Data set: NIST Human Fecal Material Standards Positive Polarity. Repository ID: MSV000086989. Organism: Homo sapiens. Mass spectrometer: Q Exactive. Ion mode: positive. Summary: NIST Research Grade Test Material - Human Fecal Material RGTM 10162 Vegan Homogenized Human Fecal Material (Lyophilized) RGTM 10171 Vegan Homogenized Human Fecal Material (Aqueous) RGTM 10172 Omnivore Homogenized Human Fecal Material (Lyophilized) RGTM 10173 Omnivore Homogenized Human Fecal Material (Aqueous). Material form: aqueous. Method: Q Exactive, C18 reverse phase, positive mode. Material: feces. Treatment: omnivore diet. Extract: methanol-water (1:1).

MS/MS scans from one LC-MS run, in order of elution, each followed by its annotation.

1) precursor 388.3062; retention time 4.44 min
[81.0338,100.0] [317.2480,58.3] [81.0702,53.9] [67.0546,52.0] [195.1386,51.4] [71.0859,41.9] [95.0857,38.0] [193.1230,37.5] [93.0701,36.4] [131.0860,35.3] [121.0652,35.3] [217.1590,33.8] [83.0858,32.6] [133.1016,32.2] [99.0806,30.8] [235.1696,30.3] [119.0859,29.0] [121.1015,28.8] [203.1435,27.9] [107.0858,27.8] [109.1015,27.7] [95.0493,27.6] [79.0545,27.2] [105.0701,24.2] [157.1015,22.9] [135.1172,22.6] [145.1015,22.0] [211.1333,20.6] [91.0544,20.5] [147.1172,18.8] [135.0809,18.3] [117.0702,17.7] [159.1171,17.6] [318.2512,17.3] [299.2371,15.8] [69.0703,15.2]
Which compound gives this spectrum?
Ion C21H42NO5+, likely [M+NH4]+ of C21H38O5; structure open. Likely class: Fatty Acyls.
Peak assignments: 317.2480 C21H33O2+; 299.2371 C21H31O+; 211.1333 C12H19O3+; 203.1435 C14H19O+; 195.1386 C12H19O2+; 193.1230 C12H17O2+; 159.1171 C12H15+; 157.1015 C12H13+; 147.1172 C11H15+; 145.1015 C11H13+; 135.1172 C10H15+; 135.0809 C9H11O+; 133.1016 C10H13+; 131.0860 C10H11+; 121.1015 C9H13+; 121.0652 C8H9O+; 119.0859 C9H11+; 117.0702 C9H9+; 109.1015 C8H13+; 107.0858 C8H11+; 105.0701 C8H9+; 99.0806 C6H11O+; 95.0857 C7H11+; 95.0493 C6H7O+; 93.0701 C7H9+; 91.0544 C7H7+; 83.0858 C6H11+; 81.0702 C6H9+; 81.0338 C5H5O+; 79.0545 C6H7+; 71.0859 C5H11+; 69.0703 C5H9+; 67.0546 C5H7+

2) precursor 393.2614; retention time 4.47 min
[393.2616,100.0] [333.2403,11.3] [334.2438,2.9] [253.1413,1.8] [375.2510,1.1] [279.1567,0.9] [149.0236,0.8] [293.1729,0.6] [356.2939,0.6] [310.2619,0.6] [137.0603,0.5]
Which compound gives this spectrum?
Ion C21H38NaO5+, likely [M+Na]+ of C21H38O5; structure open.
Peak assignments: 393.2616 precursor; 375.2510 C21H36NaO4+; 333.2403 C19H34NaO3+; 293.1729 C15H26NaO4+; 279.1567 C14H24NaO4+; 253.1413 C12H22NaO4+; 137.0603 C8H9O2+

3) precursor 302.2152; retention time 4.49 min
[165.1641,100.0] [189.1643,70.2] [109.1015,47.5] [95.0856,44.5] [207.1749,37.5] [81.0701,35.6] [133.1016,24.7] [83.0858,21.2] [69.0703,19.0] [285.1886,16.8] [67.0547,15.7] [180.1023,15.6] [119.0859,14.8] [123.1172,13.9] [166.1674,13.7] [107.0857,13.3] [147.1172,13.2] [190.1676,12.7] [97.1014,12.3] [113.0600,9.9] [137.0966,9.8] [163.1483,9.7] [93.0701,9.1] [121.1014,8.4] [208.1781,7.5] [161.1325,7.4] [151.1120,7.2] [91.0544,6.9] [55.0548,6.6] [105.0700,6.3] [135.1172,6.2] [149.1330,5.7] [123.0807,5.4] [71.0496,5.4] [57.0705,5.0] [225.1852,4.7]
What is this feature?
Tentative composition C16H32NO2S+.
Peak assignments: 285.1886 C16H29O2S+; 225.1852 C14H25O2+; 207.1749 C14H23O+; 189.1643 C14H21+; 165.1641 C12H21+; 163.1483 C12H19+; 161.1325 C12H17+; 151.1120 C10H15O+; 149.1330 C11H17+; 147.1172 C11H15+; 137.0966 C9H13O+; 135.1172 C10H15+; 133.1016 C10H13+; 123.1172 C9H15+; 123.0807 C8H11O+; 121.1014 C9H13+; 119.0859 C9H11+; 113.0600 C6H9O2+; 109.1015 C8H13+; 107.0857 C8H11+; 105.0700 C8H9+; 97.1014 C7H13+; 95.0856 C7H11+; 93.0701 C7H9+; 91.0544 C7H7+; 83.0858 C6H11+; 81.0701 C6H9+; 71.0496 C4H7O+; 69.0703 C5H9+; 67.0547 C5H7+; 57.0705 C4H9+; 55.0548 C4H7+

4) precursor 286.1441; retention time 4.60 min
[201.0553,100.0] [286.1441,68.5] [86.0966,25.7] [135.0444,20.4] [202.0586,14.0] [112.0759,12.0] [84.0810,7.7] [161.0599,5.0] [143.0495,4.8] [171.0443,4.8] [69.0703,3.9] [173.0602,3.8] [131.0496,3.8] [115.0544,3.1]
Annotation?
[M+H]+ of Piperine (C17H19NO3); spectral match. O=C(C=CC=Cc1ccc2c(c1)OCO2)N1CCCCC1. Belongs to Alkaloids and derivatives.
Peak assignments: 286.1441 precursor; 201.0553 C12H9O3+; 173.0602 C11H9O2+; 171.0443 C11H7O2+; 143.0495 C10H7O+; 135.0444 C8H7O2+; 115.0544 C9H7+; 112.0759 C6H10NO+; 86.0966 C5H12N+; 84.0810 C5H10N+ tetrahydropyridinium (piperidine type); 69.0703 C5H9+

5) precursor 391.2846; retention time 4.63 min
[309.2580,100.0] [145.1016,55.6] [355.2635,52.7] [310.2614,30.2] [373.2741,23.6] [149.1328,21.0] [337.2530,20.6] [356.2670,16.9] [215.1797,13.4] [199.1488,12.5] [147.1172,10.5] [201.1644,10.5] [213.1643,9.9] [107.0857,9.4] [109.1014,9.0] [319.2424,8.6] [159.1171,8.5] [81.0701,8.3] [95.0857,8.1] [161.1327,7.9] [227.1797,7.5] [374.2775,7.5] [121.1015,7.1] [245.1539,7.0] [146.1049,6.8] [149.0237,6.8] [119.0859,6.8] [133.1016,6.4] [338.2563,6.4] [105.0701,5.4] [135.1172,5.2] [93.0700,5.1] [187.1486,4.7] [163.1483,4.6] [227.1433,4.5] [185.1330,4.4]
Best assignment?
12-Ketolithocholic acid, C24H38O4, [M+H]+, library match (level 2). SMILES CC(CCC(=O)O)C1CCC2C3CCC4CC(O)CCC4(C)C3CC(=O)C12C.
Peak assignments: 373.2741 C24H37O3+; 355.2635 C24H35O2+; 337.2530 C24H33O+; 319.2424 C24H31+; 309.2580 C23H33+; 245.1539 C16H21O2+; 227.1797 C17H23+; 215.1797 C16H23+; 213.1643 C16H21+; 201.1644 C15H21+; 199.1488 C15H19+; 187.1486 C14H19+; 185.1330 C14H17+; 163.1483 C12H19+; 161.1327 C12H17+; 159.1171 C12H15+; 149.1328 C11H17+; 147.1172 C11H15+; 145.1016 C11H13+; 135.1172 C10H15+; 133.1016 C10H13+; 121.1015 C9H13+; 119.0859 C9H11+; 109.1014 C8H13+; 107.0857 C8H11+; 105.0701 C8H9+; 95.0857 C7H11+; 93.0700 C7H9+; 81.0701 C6H9+

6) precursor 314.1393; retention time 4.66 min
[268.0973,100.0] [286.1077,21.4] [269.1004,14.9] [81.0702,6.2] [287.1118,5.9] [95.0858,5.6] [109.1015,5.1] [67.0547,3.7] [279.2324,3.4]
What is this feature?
[M+H]+ of C18H19NO4: Coumarin 314, CCOC(=O)c1cc2cc3c4c(c2oc1=O)CCCN4CCC3, or an isomer much like it. Likely class: Coumarins and derivatives.
Chance of each structure for C18H19NO4 [M+H]+: Coumarin 314, CCOC(=O)c1cc2cc3c4c(c2oc1=O)CCCN4CCC3 0.46; none of these 0.54
Peak assignments: 286.1077 C16H16NO4+; 268.0973 C16H14NO3+; 109.1015 C8H13+; 95.0858 C7H11+; 81.0702 C6H9+

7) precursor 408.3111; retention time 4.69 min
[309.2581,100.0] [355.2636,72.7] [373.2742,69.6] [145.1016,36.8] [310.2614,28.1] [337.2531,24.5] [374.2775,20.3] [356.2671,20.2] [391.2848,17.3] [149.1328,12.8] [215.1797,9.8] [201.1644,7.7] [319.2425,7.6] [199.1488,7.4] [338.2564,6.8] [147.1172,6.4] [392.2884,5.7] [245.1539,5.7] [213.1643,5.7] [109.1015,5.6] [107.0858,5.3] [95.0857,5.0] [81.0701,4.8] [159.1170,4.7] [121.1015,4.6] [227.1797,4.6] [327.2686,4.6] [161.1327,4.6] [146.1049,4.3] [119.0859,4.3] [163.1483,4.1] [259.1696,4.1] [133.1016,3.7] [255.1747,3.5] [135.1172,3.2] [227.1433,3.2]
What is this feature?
[M+NH4]+ of C24H38O4. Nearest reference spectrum 12-Ketolithocholic acid, CC(CCC(=O)O)C1CCC2C3CCC4CC(O)CCC4(C)C3CC(=O)C12C; the fit is partial, so an isomer is as likely.
Peak assignments: 391.2848 C24H39O4+; 373.2742 C24H37O3+; 355.2636 C24H35O2+; 337.2531 C24H33O+; 309.2581 C23H33+; 215.1797 C16H23+; 213.1643 C16H21+; 201.1644 C15H21+; 199.1488 C15H19+; 163.1483 C12H19+; 161.1327 C12H17+; 159.1170 C12H15+; 149.1328 C11H17+; 147.1172 C11H15+; 145.1016 C11H13+; 135.1172 C10H15+; 133.1016 C10H13+; 121.1015 C9H13+; 119.0859 C9H11+; 109.1015 C8H13+; 107.0858 C8H11+; 95.0857 C7H11+; 81.0701 C6H9+

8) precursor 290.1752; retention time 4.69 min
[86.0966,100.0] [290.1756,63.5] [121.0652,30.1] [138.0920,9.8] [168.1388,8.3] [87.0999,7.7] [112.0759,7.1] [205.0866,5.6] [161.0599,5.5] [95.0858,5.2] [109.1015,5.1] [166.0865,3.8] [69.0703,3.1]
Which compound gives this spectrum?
Level 3: C17H23NO3 | [M+H]+ | Tetrahydropiperine or isomer | O=C(CCCCc1ccc2c(c1)OCO2)N1CCCCC1.
Peak assignments: 290.1756 precursor; 205.0866 C12H13O3+; 168.1388 C10H18NO+; 161.0599 C10H9O2+; 112.0759 C6H10NO+; 86.0966 C5H12N+; 69.0703 C5H9+

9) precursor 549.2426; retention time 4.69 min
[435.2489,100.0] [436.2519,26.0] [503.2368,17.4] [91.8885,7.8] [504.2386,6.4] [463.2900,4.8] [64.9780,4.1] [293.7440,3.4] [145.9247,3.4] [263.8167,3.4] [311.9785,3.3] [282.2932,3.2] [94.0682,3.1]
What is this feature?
Not annotated.

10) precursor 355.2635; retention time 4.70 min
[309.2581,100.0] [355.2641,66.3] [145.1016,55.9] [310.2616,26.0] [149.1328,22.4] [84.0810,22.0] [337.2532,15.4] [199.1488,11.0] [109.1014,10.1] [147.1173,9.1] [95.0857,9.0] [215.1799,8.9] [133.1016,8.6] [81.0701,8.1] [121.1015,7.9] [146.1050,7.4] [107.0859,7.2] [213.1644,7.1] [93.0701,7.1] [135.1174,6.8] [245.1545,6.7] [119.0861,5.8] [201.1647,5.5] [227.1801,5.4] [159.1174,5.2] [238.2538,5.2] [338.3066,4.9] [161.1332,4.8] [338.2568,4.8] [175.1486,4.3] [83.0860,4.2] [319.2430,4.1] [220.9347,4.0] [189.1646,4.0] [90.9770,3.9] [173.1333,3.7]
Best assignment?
The ion is best explained as C24H35O2+. Possibly an in-source product of 7.
Peak assignments: 355.2641 precursor; 337.2532 C24H33O+; 319.2430 C24H31+; 309.2581 C23H33+; 245.1545 C16H21O2+; 227.1801 C17H23+; 215.1799 C16H23+; 213.1644 C16H21+; 201.1647 C15H21+; 199.1488 C15H19+; 175.1486 C13H19+; 161.1332 C12H17+; 159.1174 C12H15+; 149.1328 C11H17+; 147.1173 C11H15+; 145.1016 C11H13+; 135.1174 C10H15+; 133.1016 C10H13+; 121.1015 C9H13+; 119.0861 C9H11+; 109.1014 C8H13+; 107.0859 C8H11+; 95.0857 C7H11+; 93.0701 C7H9+; 83.0860 C6H11+; 81.0701 C6H9+

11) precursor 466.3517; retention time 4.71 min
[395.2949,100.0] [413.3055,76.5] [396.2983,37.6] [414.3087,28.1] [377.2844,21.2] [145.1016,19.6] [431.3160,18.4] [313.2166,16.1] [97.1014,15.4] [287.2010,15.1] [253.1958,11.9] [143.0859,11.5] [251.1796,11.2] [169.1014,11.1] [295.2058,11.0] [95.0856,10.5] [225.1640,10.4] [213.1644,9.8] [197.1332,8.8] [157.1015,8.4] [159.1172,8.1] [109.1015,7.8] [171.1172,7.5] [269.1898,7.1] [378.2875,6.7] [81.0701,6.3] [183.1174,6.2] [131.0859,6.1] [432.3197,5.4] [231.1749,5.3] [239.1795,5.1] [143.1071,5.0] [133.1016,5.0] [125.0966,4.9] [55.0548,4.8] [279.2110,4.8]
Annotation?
Ion C27H48NO5+, likely [M+NH4]+ of C27H44O5; structure open. Likely class: Steroids and steroid derivatives.
Peak assignments: 431.3160 C27H43O4+; 413.3055 C27H41O3+; 395.2949 C27H39O2+; 377.2844 C27H37O+; 253.1958 C19H25+; 251.1796 C19H23+; 239.1795 C18H23+; 231.1749 C16H23O+; 225.1640 C17H21+; 213.1644 C16H21+; 197.1332 C15H17+; 183.1174 C14H15+; 171.1172 C13H15+; 169.1014 C13H13+; 159.1172 C12H15+; 157.1015 C12H13+; 145.1016 C11H13+; 143.1071 C8H15O2+; 143.0859 C11H11+; 133.1016 C10H13+; 131.0859 C10H11+; 125.0966 C8H13O+; 109.1015 C8H13+; 97.1014 C7H13+; 95.0856 C7H11+; 81.0701 C6H9+; 55.0548 C4H7+

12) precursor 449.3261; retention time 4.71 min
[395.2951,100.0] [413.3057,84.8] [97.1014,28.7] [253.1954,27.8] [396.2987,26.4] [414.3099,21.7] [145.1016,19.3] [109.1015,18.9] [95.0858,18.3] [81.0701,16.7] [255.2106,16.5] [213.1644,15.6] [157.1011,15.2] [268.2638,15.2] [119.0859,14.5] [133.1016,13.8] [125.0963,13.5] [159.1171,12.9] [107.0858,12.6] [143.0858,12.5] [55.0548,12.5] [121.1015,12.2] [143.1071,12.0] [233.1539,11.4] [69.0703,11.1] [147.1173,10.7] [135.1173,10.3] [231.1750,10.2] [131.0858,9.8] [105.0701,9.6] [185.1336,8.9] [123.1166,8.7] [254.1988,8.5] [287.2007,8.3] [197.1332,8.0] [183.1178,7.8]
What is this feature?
Unassigned.

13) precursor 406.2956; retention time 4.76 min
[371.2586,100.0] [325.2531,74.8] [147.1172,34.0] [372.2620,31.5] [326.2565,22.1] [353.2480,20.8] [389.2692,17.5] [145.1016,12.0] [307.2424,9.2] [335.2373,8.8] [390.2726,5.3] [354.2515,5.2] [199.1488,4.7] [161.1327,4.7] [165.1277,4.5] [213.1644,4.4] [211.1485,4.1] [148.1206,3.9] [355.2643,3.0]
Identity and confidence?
Ion formula C24H40NO4+; adduct and structure open. Likely class: Steroids and steroid derivatives.
Peak assignments: 389.2692 C24H37O4+; 371.2586 C24H35O3+; 353.2480 C24H33O2+; 335.2373 C24H31O+; 325.2531 C23H33O+; 307.2424 C23H31+; 213.1644 C16H21+; 211.1485 C16H19+; 199.1488 C15H19+; 165.1277 C11H17O+; 161.1327 C12H17+; 147.1172 C11H15+; 145.1016 C11H13+

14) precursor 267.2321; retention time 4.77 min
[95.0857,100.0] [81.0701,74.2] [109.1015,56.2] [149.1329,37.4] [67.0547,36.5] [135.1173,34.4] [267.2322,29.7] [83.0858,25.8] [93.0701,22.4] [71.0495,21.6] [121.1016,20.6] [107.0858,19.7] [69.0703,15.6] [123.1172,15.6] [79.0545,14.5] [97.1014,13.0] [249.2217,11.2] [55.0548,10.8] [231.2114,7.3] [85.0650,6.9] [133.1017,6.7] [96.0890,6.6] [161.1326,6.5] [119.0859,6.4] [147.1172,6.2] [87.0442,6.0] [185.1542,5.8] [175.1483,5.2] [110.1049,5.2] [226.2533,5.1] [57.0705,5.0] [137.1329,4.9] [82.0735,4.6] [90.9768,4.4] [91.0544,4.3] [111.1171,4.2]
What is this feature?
Ion formula C17H31O2+; adduct and structure open.
Peak assignments: 267.2322 precursor; 249.2217 C17H29O+; 231.2114 C17H27+; 185.1542 C11H21O2+; 149.1329 C11H17+; 137.1329 C10H17+; 135.1173 C10H15+; 133.1017 C10H13+; 123.1172 C9H15+; 121.1016 C9H13+; 119.0859 C9H11+; 111.1171 C8H15+; 109.1015 C8H13+; 107.0858 C8H11+; 97.1014 C7H13+; 95.0857 C7H11+; 93.0701 C7H9+; 91.0544 C7H7+; 87.0442 C4H7O2+; 85.0650 C5H9O+; 83.0858 C6H11+; 81.0701 C6H9+; 79.0545 C6H7+; 71.0495 C4H7O+; 69.0703 C5H9+; 67.0547 C5H7+; 57.0705 C4H9+; 55.0548 C4H7+

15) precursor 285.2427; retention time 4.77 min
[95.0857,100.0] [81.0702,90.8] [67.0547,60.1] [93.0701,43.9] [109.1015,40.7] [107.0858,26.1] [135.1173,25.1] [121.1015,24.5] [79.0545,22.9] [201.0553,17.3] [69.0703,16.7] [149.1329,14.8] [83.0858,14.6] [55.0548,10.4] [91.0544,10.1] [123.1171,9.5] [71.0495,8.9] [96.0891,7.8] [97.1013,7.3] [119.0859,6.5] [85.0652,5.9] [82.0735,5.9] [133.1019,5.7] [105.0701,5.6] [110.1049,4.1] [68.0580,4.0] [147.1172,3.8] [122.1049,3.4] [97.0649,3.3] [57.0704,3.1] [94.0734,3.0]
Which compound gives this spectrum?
Ion formula C17H33O3+; adduct and structure open.
Peak assignments: 149.1329 C11H17+; 135.1173 C10H15+; 133.1019 C10H13+; 123.1171 C9H15+; 121.1015 C9H13+; 119.0859 C9H11+; 109.1015 C8H13+; 107.0858 C8H11+; 105.0701 C8H9+; 97.1013 C7H13+; 95.0857 C7H11+; 93.0701 C7H9+; 91.0544 C7H7+; 85.0652 C5H9O+; 83.0858 C6H11+; 81.0702 C6H9+; 79.0545 C6H7+; 71.0495 C4H7O+; 69.0703 C5H9+; 67.0547 C5H7+; 55.0548 C4H7+

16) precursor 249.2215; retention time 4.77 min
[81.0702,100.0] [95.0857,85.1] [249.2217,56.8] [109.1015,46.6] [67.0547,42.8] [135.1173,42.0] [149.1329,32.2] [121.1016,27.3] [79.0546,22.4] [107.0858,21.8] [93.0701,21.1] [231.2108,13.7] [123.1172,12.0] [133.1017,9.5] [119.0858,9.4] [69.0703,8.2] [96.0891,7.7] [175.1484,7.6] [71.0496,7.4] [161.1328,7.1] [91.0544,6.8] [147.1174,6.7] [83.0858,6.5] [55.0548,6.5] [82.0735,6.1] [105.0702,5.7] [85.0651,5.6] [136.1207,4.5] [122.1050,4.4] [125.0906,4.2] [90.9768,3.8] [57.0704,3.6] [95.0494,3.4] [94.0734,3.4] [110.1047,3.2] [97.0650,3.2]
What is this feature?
Ion formula C17H29O+; adduct and structure open.
Peak assignments: 249.2217 precursor; 231.2108 C17H27+; 175.1484 C13H19+; 161.1328 C12H17+; 149.1329 C11H17+; 147.1174 C11H15+; 135.1173 C10H15+; 133.1017 C10H13+; 123.1172 C9H15+; 121.1016 C9H13+; 119.0858 C9H11+; 109.1015 C8H13+; 107.0858 C8H11+; 105.0702 C8H9+; 95.0857 C7H11+; 93.0701 C7H9+; 91.0544 C7H7+; 85.0651 C5H9O+; 83.0858 C6H11+; 81.0702 C6H9+; 79.0546 C6H7+; 71.0496 C4H7O+; 69.0703 C5H9+; 67.0547 C5H7+; 55.0548 C4H7+

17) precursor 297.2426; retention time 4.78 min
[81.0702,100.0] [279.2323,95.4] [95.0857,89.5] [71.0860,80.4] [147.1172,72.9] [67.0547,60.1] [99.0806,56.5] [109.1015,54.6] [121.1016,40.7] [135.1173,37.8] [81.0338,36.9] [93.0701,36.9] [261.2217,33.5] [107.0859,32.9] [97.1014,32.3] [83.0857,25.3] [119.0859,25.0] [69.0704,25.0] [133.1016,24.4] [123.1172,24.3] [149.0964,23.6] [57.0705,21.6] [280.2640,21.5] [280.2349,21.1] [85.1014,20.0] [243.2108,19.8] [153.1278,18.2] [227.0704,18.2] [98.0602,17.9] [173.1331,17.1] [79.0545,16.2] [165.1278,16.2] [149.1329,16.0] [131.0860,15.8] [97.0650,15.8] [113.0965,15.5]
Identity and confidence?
Ion formula C18H33O3+; adduct and structure open.
Peak assignments: 279.2323 C18H31O2+; 261.2217 C18H29O+; 243.2108 C18H27+; 165.1278 C11H17O+; 153.1278 C10H17O+; 149.1329 C11H17+; 149.0964 C10H13O+; 147.1172 C11H15+; 135.1173 C10H15+; 133.1016 C10H13+; 131.0860 C10H11+; 123.1172 C9H15+; 121.1016 C9H13+; 119.0859 C9H11+; 113.0965 C7H13O+; 109.1015 C8H13+; 107.0859 C8H11+; 99.0806 C6H11O+; 97.1014 C7H13+; 97.0650 C6H9O+; 95.0857 C7H11+; 93.0701 C7H9+; 85.1014 C6H13+; 83.0857 C6H11+; 81.0702 C6H9+; 81.0338 C5H5O+; 79.0545 C6H7+; 71.0860 C5H11+; 69.0704 C5H9+; 67.0547 C5H7+; 57.0705 C4H9+

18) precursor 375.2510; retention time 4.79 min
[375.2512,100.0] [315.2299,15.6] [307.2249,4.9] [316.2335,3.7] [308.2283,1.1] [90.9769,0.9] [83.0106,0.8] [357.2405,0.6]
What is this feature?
Ion C21H36NaO4+, likely [M+Na]+ of C21H36O4; structure open.
Peak assignments: 375.2512 precursor; 315.2299 C19H32NaO2+; 307.2249 C17H32NaO3+; 83.0106 C2H4NaO2+
